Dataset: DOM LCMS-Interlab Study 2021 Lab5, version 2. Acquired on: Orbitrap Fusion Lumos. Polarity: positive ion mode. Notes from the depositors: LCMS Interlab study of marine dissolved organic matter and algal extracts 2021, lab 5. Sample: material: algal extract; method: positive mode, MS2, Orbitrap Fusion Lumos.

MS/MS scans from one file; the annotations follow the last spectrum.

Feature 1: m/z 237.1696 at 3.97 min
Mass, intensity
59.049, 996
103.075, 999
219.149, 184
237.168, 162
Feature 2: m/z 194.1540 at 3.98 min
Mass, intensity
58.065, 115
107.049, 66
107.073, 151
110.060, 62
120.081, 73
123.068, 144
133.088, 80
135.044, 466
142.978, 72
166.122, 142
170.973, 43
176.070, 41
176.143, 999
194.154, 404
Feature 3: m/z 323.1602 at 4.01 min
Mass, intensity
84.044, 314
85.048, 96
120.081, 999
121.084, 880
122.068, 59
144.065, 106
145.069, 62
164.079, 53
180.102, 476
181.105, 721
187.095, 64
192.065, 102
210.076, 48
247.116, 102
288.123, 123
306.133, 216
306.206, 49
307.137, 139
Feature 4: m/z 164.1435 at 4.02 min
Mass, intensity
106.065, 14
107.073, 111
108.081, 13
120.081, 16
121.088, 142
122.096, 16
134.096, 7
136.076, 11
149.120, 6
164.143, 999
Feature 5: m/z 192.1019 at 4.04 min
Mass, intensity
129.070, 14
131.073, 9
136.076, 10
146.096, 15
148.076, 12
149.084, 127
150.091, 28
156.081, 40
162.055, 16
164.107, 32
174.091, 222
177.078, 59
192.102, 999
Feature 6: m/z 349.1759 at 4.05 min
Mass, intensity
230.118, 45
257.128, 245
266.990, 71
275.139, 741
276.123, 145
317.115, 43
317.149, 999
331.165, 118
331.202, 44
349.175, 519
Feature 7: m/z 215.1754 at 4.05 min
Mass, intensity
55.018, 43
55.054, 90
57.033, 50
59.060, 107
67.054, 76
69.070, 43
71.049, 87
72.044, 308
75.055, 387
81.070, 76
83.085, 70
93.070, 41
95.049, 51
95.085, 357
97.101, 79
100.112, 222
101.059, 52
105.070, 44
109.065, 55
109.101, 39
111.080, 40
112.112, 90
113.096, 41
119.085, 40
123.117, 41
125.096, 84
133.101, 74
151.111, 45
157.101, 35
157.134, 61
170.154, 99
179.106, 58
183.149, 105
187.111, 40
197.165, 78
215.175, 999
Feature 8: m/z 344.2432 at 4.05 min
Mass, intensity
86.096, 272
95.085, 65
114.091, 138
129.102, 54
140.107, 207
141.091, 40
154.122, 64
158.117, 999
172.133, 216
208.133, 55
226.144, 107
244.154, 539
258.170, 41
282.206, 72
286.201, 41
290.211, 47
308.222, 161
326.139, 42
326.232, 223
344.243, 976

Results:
1 (237.1696): Likely formula C11H24O5 ([M+H]+, ion C11H25O5+). Class: Organooxygen compounds.
Peak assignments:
- m/z 237.168 C11H25O5+ (precursor)
- m/z 103.075 C5H11O2+ loss of C6H14O3
- m/z 59.049 C3H7O+ loss of C8H18O4
2 (194.1540): Likely formula C12H19NO ([M+H]+, ion C12H20NO+).
Peak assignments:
- m/z 194.154 C12H20NO+ (precursor)
- m/z 176.143 C12H18N+ loss of H2O
- m/z 166.122 C10H16NO+ loss of C2H4
- m/z 123.068 C7H9NO+•
- m/z 120.081 C8H10N+ loss of C4H10O
- m/z 110.060 C6H8NO+ loss of C6H12
- m/z 107.073 C7H9N+•
- m/z 107.049 C7H7O+ loss of C5H13N
- m/z 58.065 C3H8N+ loss of C9H12O
3 (323.1602): Likely formula C16H22N2O5 ([M+H]+, ion C16H23N2O5+). Class: Carboxylic acids and derivatives. Confidence 0.98.
Peak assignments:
- m/z 306.133 C16H20NO5+ loss of NH3
- m/z 288.123 C16H18NO4+ loss of H2O + NH3
- m/z 210.076 C10H12NO4+ loss of C6H11NO
- m/z 192.065 C10H10NO3+ loss of C6H13NO2
- m/z 180.102 C10H14NO2+ loss of C6H9NO3
- m/z 144.065 C6H10NO3+ loss of C10H13NO2
- m/z 120.081 C8H10N+
- m/z 84.044 C4H6NO+
4 (164.1435): Likely formula C11H17N ([M+H]+, ion C11H18N+). Class: Pyridines and derivatives.
Peak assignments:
- m/z 164.143 C11H18N+ (precursor)
- m/z 134.096 C9H12N+ loss of C2H6
- m/z 122.096 C8H12N+ loss of C3H6
- m/z 121.088 C8H11N+•
- m/z 120.081 C8H10N+ loss of C3H8
- m/z 108.081 C7H10N+ loss of C4H8
- m/z 107.073 C7H9N+•
- m/z 106.065 C7H8N+ loss of C4H10
Candidates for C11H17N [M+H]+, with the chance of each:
- 2-butyl-5-ethylpyridine, CCCCc1ccc(CC)cn1: 0.45
- CCCCc1cncc(CC)c1 (in silico): 0.04
- something else: 0.51
5 (192.1019): The ion is C11H14NO2+.
Peak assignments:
- m/z 192.102 C11H14NO2+ (precursor)
- m/z 177.078 C10H11NO2+•
- m/z 174.091 C11H12NO+ loss of H2O
- m/z 164.107 C10H14NO+ loss of CO
- m/z 162.055 C9H8NO2+ loss of C2H6
- m/z 156.081 C11H10N+ loss of 2 H2O
- m/z 150.091 C9H12NO+ loss of C2H2O
- m/z 149.084 C9H11NO+•
- m/z 148.076 C9H10NO+ loss of C2H4O
- m/z 146.096 C10H12N+ loss of CH2O2
- m/z 136.076 C8H10NO+ loss of C3H4O
- m/z 129.070 C10H9+ loss of CH5NO2
6 (349.1759): The ion is C18H25N2O5+.
Peak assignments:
- m/z 349.175 C18H25N2O5+ (precursor)
- m/z 331.165 C18H23N2O4+ loss of H2O
- m/z 317.149 C17H21N2O4+ loss of CH4O
- m/z 276.123 C15H18NO4+ loss of C3H7NO
- m/z 275.139 C15H19N2O3+ loss of C3H6O2
- m/z 257.128 C15H17N2O2+ loss of C3H8O3
- m/z 230.118 C14H16NO2+ loss of C4H9NO3
7 (215.1754): Ion formula probably C11H23N2O2+.
Peak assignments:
- m/z 215.175 C11H23N2O2+ (precursor)
- m/z 197.165 C11H21N2O+ loss of H2O
- m/z 183.149 C10H19N2O+ loss of CH4O
- m/z 170.154 C10H20NO+ loss of CH3NO
- m/z 157.134 C8H17N2O+ loss of C3H6O
- m/z 151.111 C10H15O+ loss of CH8N2O
- m/z 133.101 C10H13+ loss of CH10N2O2
- m/z 125.096 C8H13O+ loss of C3H10N2O
- m/z 123.117 C9H15+ loss of C2H8N2O2
- m/z 119.085 C9H11+ loss of C2H12N2O2
- m/z 113.096 C7H13O+ loss of C4H10N2O
- m/z 112.112 C7H14N+ loss of C4H9NO2
- m/z 111.080 C7H11O+ loss of C4H12N2O
- m/z 109.101 C8H13+ loss of C3H10N2O2
- m/z 109.065 C7H9O+ loss of C4H14N2O
- m/z 105.070 C8H9+ loss of C3H14N2O2
- m/z 101.059 C5H9O2+ loss of C6H14N2
- m/z 100.112 C6H14N+ loss of C5H9NO2
- m/z 97.101 C7H13+ loss of C4H10N2O2
- m/z 95.085 C7H11+ loss of C4H12N2O2
- m/z 95.049 C6H7O+ loss of C5H16N2O
- m/z 93.070 C7H9+ loss of C4H14N2O2
- m/z 83.085 C6H11+ loss of C5H12N2O2
- m/z 81.070 C6H9+ loss of C5H14N2O2
- m/z 75.055 C2H7N2O+ loss of C9H16O
- m/z 72.044 C3H6NO+ loss of C8H17NO
- m/z 71.049 C4H7O+ loss of C7H16N2O
- m/z 69.070 C5H9+ loss of C6H14N2O2
- m/z 67.054 C5H7+ loss of C6H16N2O2
- m/z 59.060 C2H7N2+ loss of C9H16O2
- m/z 57.033 C3H5O+ loss of C8H18N2O
- m/z 55.054 C4H7+ loss of C7H16N2O2
- m/z 55.018 C3H3O+ loss of C8H20N2O
8 (344.2432): The ion is C18H34NO5+.
Peak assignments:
- m/z 344.243 C18H34NO5+ (precursor)
- m/z 326.232 C18H32NO4+ loss of H2O
- m/z 308.222 C18H30NO3+ loss of 2 H2O
- m/z 290.211 C18H28NO2+ loss of 3 H2O
- m/z 286.201 C15H28NO4+ loss of C3H6O
- m/z 282.206 C16H28NO3+ loss of C2H6O2
- m/z 258.170 C13H24NO4+ loss of C5H10O
- m/z 244.154 C12H22NO4+ loss of C6H12O
- m/z 226.144 C12H20NO3+ loss of C6H14O2
- m/z 172.133 C9H18NO2+ loss of C9H16O3
- m/z 158.117 C8H16NO2+ loss of C10H18O3
- m/z 154.122 C9H16NO+ loss of C9H18O4
- m/z 141.091 C8H13O2+
- m/z 140.107 C8H14NO+
- m/z 114.091 C6H12NO+
- m/z 95.085 C7H11+
- m/z 86.096 C5H12N+
